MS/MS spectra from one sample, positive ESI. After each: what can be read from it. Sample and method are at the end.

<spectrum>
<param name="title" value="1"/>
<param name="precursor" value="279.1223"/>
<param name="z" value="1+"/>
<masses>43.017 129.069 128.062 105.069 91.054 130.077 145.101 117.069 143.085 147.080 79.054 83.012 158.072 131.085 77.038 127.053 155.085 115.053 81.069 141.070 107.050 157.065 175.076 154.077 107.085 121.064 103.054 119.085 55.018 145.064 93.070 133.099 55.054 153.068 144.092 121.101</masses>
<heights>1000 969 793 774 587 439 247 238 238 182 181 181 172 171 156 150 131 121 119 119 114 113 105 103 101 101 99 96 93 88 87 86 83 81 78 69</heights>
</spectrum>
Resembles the [M+H]+ spectrum of Inulicin (C=C1C(=O)OC2CC(C)=C(C(C)CCCOC(C)=O)C(O)C12, m/z 309.1697); the precursor differs by -C2H6. 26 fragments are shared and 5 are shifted. Ion C15H19O5+, neutral C15H18O5. The formula is firmer than the structure. RT = 2.0 min.
Annotated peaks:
43.017 C2H3O+
55.018 C3H3O+
55.054 C4H7+
77.038 C6H5+
79.054 C6H7+
81.069 C6H9+
91.054 C7H7+
93.070 C7H9+
103.054 C8H7+
105.069 C8H9+
107.050 C7H7O+
107.085 C8H11+
115.053 C9H7+
117.069 C9H9+
119.085 C9H11+
121.064 C8H9O+
127.053 C10H7+
128.062 C10H8+•
129.069 C10H9+
130.077 C10H10+•
131.085 C10H11+
141.070 C11H9+
143.085 C11H11+
145.064 C10H9O+
145.101 C11H13+
147.080 C10H11O+
155.085 C12H11+
175.076 C11H11O2+

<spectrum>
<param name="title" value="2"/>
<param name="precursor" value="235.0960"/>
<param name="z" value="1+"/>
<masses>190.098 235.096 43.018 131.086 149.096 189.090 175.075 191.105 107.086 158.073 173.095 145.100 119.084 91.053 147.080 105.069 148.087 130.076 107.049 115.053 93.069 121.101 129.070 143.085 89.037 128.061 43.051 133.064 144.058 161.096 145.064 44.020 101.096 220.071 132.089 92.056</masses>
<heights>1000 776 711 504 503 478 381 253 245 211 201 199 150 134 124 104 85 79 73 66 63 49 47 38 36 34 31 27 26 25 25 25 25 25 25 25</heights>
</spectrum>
Composition C13H15O4+; not identified further. Confidence 1.00. RT = 2.0 min.
Annotated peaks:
43.018 C2H3O+
91.053 C7H7+
93.069 C7H9+
105.069 C8H9+
107.049 C7H7O+
107.086 C8H11+
115.053 C9H7+
119.084 C9H11+
121.101 C9H13+
129.070 C10H9+
131.086 C10H11+
145.100 C11H13+ loss of C2H2O4
147.080 C10H11O+ loss of C3H4O3
149.096 C10H13O+ loss of C3H2O3
158.073 C11H10O+•
173.095 C12H13O+ loss of CH2O3
175.075 C11H11O2+ loss of C2H4O2
189.090 C12H13O2+ loss of CH2O2
190.098 C12H14O2+•
191.105 C12H15O2+ loss of CO2
235.096 precursor

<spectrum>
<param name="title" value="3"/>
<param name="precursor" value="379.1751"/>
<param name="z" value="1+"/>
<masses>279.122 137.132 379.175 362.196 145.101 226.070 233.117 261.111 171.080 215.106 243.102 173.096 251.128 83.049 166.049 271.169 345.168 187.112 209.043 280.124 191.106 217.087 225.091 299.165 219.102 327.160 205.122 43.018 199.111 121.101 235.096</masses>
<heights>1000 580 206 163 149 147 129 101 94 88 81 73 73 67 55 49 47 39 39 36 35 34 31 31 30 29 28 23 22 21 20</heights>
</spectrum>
C20H27O7+; most likely C20H26O7 as [M+H]+. No structure assigned. Confidence 0.94. RT = 2.0 min.
Annotated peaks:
83.049 C5H7O+
137.132 C10H17+
145.101 C11H13+
171.080 C12H11O+
173.096 C12H13O+
215.106 C14H15O2+
233.117 C14H17O3+
243.102 C15H15O3+
251.128 C14H19O4+
261.111 C15H17O4+
271.169 C18H23O2+
279.122 C15H19O5+
379.175 precursor

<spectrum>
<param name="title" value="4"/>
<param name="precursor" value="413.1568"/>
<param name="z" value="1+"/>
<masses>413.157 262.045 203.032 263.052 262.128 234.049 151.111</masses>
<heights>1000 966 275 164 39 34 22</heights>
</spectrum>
C21H26NaO7+; most likely C21H26O7 as [M+Na]+. No structure assigned. Confidence 0.95. RT = 2.1 min.
Annotated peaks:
203.032 C9H8NaO4+
263.052 C11H12NaO6+
413.157 precursor

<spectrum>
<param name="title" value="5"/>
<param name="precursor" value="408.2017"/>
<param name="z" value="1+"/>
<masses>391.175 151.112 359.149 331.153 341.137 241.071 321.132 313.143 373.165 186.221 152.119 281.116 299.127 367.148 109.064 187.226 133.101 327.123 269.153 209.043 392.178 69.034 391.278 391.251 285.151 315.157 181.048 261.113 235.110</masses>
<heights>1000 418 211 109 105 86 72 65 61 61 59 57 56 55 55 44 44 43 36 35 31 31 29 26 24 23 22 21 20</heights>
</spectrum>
Composition C21H30NO7+; not identified further. Confidence 0.91. RT = 2.1 min.
Annotated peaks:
109.064 C7H9O+
133.101 C10H13+
151.112 C10H15O+
241.071 C11H13O6+
281.116 C18H17O3+
299.127 C18H19O4+
313.143 C19H21O4+ loss of C2H9NO3
321.132 C17H21O6+ loss of C4H9NO
327.123 C19H19O5+ loss of C2H11NO2
331.153 C19H23O5+ loss of C2H7NO2
341.137 C20H21O5+ loss of CH9NO2
359.149 C20H23O6+ loss of CH7NO
373.165 C21H25O6+ loss of H2O + NH3
391.175 C21H27O7+ loss of NH3

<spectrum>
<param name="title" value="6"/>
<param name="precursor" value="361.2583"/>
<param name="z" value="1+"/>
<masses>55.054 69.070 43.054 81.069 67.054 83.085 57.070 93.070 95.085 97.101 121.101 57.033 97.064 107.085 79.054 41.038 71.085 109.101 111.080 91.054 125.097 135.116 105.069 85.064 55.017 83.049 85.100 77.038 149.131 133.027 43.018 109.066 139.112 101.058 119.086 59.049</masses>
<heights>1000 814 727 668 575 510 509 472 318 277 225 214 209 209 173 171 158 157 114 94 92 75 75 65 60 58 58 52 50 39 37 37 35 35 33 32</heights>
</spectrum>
C19H37O6+; most likely C19H36O6 as [M+H]+. No structure assigned. Confidence 1.00. RT = 2.1 min.
Annotated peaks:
41.038 C3H5+
43.054 C3H7+
55.017 C3H3O+
55.054 C4H7+
57.033 C3H5O+
57.070 C4H9+
67.054 C5H7+
69.070 C5H9+
71.085 C5H11+
77.038 C6H5+
79.054 C6H7+
81.069 C6H9+
83.049 C5H7O+
83.085 C6H11+
85.064 C5H9O+
85.100 C6H13+
91.054 C7H7+
93.070 C7H9+
95.085 C7H11+
97.064 C6H9O+
97.101 C7H13+
105.069 C8H9+
107.085 C8H11+
109.101 C8H13+
111.080 C7H11O+
121.101 C9H13+
125.097 C8H13O+
135.116 C10H15+
149.131 C11H17+

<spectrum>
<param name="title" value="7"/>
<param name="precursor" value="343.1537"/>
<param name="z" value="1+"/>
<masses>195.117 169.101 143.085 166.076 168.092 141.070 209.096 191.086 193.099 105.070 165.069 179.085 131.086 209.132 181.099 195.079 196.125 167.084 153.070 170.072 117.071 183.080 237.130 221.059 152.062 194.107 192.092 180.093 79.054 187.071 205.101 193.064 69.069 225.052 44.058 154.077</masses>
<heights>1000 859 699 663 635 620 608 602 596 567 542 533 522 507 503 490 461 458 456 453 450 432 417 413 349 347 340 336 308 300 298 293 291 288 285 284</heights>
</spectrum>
Composition C20H23O5+; not identified further. Possibly formed in the source. Confidence 0.99. RT = 2.3 min.
Annotated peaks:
69.069 C5H9+
79.054 C6H7+
105.070 C8H9+
117.071 C9H9+
131.086 C10H11+
141.070 C11H9+
143.085 C11H11+
152.062 C12H8+•
153.070 C12H9+
154.077 C12H10+•
165.069 C13H9+
166.076 C13H10+•
167.084 C13H11+
168.092 C13H12+•
169.101 C13H13+
170.072 C12H10O+•
179.085 C14H11+
180.093 C14H12+•
183.080 C13H11O+
191.086 C15H11+
192.092 C15H12+•
193.064 C14H9O+
193.099 C15H13+
194.107 C15H14+•
195.079 C14H11O+
195.117 C15H15+
196.125 C15H16+•
205.101 C16H13+
209.096 C15H13O+
209.132 C16H17+

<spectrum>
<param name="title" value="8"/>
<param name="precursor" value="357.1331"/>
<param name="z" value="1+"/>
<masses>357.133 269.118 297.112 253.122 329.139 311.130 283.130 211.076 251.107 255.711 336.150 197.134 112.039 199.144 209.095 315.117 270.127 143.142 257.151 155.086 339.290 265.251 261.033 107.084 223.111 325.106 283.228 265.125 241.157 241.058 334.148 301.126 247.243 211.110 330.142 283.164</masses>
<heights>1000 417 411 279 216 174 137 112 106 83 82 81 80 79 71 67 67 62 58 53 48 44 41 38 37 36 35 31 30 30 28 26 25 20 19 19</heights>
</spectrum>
Composition C20H21O6+; not identified further. Confidence 0.98. RT = 2.4 min.
Annotated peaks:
155.086 C12H11+
209.095 C15H13O+
211.076 C14H11O2+
211.110 C15H15O+
223.111 C16H15O+
241.157 C17H21O+
251.107 C17H15O2+
253.122 C17H17O2+
269.118 C17H17O3+ loss of C3H4O3
297.112 C18H17O4+ loss of C2H4O2
325.106 C19H17O5+ loss of CH4O
329.139 C19H21O5+ loss of CO
357.133 precursor

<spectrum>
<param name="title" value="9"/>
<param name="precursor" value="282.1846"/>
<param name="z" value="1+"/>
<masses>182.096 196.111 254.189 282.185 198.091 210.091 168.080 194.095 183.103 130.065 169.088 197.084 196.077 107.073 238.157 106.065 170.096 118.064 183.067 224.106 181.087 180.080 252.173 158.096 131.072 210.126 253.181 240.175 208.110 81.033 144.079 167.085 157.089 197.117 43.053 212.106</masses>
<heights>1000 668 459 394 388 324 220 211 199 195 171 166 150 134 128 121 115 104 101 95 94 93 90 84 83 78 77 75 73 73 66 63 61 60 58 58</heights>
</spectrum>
C19H24NO+; most likely C19H23NO as [M+H]+. No structure assigned. Confidence 0.84. RT = 2.7 min.
Annotated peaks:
43.053 C3H7+
81.033 C5H5O+
106.065 C7H8N+
107.073 C7H9N+•
118.064 C8H8N+
130.065 C9H8N+
144.079 C10H10N+
158.096 C11H12N+
167.085 C13H11+
168.080 C12H10N+
169.088 C12H11N+•
170.096 C12H12N+
180.080 C13H10N+
182.096 C13H12N+
183.067 C12H9NO+•
183.103 C13H13N+•
194.095 C14H12N+ loss of C5H12O
196.077 C13H10NO+ loss of C6H14
196.111 C14H14N+ loss of C5H10O
197.084 C13H11NO+•
198.091 C13H12NO+ loss of C6H12
208.110 C15H14N+ loss of C4H10O
210.091 C14H12NO+ loss of C5H12
210.126 C15H16N+ loss of C4H8O
212.106 C14H14NO+ loss of C5H10
224.106 C15H14NO+ loss of C4H10
238.157 C17H20N+ loss of C2H4O
240.175 C17H22N+ loss of C2H2O
252.173 C18H22N+ loss of CH2O
254.189 C18H24N+ loss of CO
282.185 precursor

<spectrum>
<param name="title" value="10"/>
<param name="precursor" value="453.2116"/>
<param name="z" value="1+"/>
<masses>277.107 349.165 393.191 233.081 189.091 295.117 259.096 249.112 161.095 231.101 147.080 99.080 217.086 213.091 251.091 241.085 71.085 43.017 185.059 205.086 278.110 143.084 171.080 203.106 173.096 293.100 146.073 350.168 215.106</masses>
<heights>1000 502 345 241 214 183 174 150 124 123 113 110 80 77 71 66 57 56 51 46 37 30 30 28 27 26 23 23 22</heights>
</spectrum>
C23H33O9+; most likely C23H32O9 as [M+H]+. No structure assigned. Class: Prenol lipids. Confidence 0.98. RT = 2.8 min.
Annotated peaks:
43.017 C2H3O+
71.085 C5H11+
99.080 C6H11O+
147.080 C10H11O+
161.095 C11H13O+
185.059 C12H9O2+
189.091 C12H13O2+
205.086 C12H13O3+
213.091 C14H13O2+
217.086 C13H13O3+
231.101 C14H15O3+
233.081 C13H13O4+
241.085 C15H13O3+
249.112 C14H17O4+
251.091 C13H15O5+
259.096 C15H15O4+
277.107 C15H17O5+
295.117 C15H19O6+
349.165 C19H25O6+
393.191 C21H29O7+ loss of C2H4O2

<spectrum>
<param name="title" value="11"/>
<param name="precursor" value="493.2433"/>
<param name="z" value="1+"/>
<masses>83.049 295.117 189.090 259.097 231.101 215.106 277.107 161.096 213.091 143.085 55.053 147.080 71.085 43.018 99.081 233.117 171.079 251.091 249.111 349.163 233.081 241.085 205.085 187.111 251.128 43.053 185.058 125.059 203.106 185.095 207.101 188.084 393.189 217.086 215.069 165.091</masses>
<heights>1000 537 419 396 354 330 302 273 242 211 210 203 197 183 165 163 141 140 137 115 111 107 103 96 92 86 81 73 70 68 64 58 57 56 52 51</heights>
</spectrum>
C26H37O9+; most likely C26H36O9 as [M+H]+. No structure assigned. Confidence 0.94. RT = 2.8 min.
Annotated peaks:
43.018 C2H3O+
43.053 C3H7+
55.053 C4H7+
71.085 C5H11+
83.049 C5H7O+
99.081 C6H11O+
125.059 C7H9O2+
143.085 C11H11+
147.080 C10H11O+
161.096 C11H13O+
165.091 C10H13O2+
171.079 C12H11O+
185.058 C12H9O2+
185.095 C13H13O+
187.111 C13H15O+
189.090 C12H13O2+
203.106 C13H15O2+
205.085 C12H13O3+
207.101 C12H15O3+
213.091 C14H13O2+
215.069 C13H11O3+
215.106 C14H15O2+
217.086 C13H13O3+
231.101 C14H15O3+
233.081 C13H13O4+
233.117 C14H17O3+
241.085 C15H13O3+
249.111 C14H17O4+
251.091 C13H15O5+
251.128 C14H19O4+
259.097 C15H15O4+
277.107 C15H17O5+
295.117 C15H19O6+
349.163 C19H25O6+
393.189 C21H29O7+

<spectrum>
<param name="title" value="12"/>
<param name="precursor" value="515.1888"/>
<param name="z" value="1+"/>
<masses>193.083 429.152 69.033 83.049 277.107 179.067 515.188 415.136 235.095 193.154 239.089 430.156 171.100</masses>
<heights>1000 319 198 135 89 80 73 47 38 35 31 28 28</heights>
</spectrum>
C25H32NaO10+; most likely C25H32O10 as [M+Na]+. No structure assigned. Confidence 0.96. RT = 3.0 min.
Annotated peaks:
69.033 C4H5O+
83.049 C5H7O+
179.067 C8H12NaO3+
193.083 C9H14NaO3+
277.107 C15H17O5+
515.188 precursor

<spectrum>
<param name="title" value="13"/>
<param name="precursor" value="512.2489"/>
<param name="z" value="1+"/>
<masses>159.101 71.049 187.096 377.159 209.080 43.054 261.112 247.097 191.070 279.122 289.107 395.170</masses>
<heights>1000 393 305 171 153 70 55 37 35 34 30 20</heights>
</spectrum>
C25H38NO10+; most likely C25H34O10 as [M+NH4]+. No structure assigned. Confidence 0.96. RT = 3.1 min.
Possible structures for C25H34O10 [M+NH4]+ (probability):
CC=C(C)C(=O)OC(c1cc(OC)c2c(c1)OCO2)C(C)OC(=O)C(C)(O)C(C)OC(=O)CCC: 14%
not listed: 86%
Annotated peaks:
43.054 C3H7+
71.049 C4H7O+
159.101 C8H15O3+
187.096 C9H15O4+
209.080 C11H13O4+
261.112 C15H17O4+
377.159 C20H25O7+

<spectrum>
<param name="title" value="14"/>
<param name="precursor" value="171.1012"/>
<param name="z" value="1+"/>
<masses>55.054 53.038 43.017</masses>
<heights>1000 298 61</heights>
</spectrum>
C9H15O3+; most likely C9H14O3 as [M+H]+. No structure assigned. Confidence 0.92. RT = 3.3 min.
Annotated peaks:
43.017 C2H3O+
53.038 C4H5+
55.054 C4H7+

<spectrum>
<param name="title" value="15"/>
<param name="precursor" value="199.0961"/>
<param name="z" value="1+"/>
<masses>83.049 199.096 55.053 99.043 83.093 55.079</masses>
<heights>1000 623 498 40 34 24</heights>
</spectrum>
Composition C10H15O4+; not identified further. Confidence 0.98. RT = 3.4 min.
Annotated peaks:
55.053 C4H7+
83.049 C5H7O+
199.096 precursor

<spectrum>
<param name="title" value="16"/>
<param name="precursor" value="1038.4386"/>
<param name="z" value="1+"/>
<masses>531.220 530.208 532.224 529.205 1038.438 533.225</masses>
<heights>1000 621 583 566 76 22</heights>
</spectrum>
Unassigned. RT = 3.4 min

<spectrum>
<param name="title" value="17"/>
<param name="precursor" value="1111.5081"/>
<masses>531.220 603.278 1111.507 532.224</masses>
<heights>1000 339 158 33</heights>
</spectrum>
No confident match or formula. RT = 3.4 min

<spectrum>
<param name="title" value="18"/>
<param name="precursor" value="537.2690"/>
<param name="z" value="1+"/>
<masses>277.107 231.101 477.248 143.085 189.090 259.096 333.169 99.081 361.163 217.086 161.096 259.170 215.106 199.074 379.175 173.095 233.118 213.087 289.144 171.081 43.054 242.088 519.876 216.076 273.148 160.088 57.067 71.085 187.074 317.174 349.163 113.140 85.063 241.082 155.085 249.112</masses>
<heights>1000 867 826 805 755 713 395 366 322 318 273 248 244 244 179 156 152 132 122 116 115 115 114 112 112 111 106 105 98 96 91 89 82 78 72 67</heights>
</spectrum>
C28H41O10+; most likely C28H40O10 as [M+H]+. No structure assigned. Confidence 0.94. RT = 3.9 min.
Annotated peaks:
43.054 C3H7+
71.085 C5H11+
99.081 C6H11O+
143.085 C11H11+
155.085 C12H11+
160.088 C11H12O+•
161.096 C11H13O+
171.081 C12H11O+
173.095 C12H13O+
187.074 C12H11O2+
189.090 C12H13O2+
199.074 C13H11O2+
215.106 C14H15O2+
216.076 C13H12O3+•
217.086 C13H13O3+
231.101 C14H15O3+
233.118 C14H17O3+
249.112 C14H17O4+
259.096 C15H15O4+
259.170 C17H23O2+
273.148 C17H21O3+
277.107 C15H17O5+
289.144 C17H21O4+
317.174 C19H25O4+
333.169 C19H25O5+
349.163 C19H25O6+
361.163 C20H25O6+
379.175 C20H27O7+
477.248 C26H37O8+ loss of C2H4O2

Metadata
Organism: Thapsia garganica
Preparation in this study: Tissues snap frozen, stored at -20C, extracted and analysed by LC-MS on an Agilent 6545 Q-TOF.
Title: Thapsia Chemical Defense
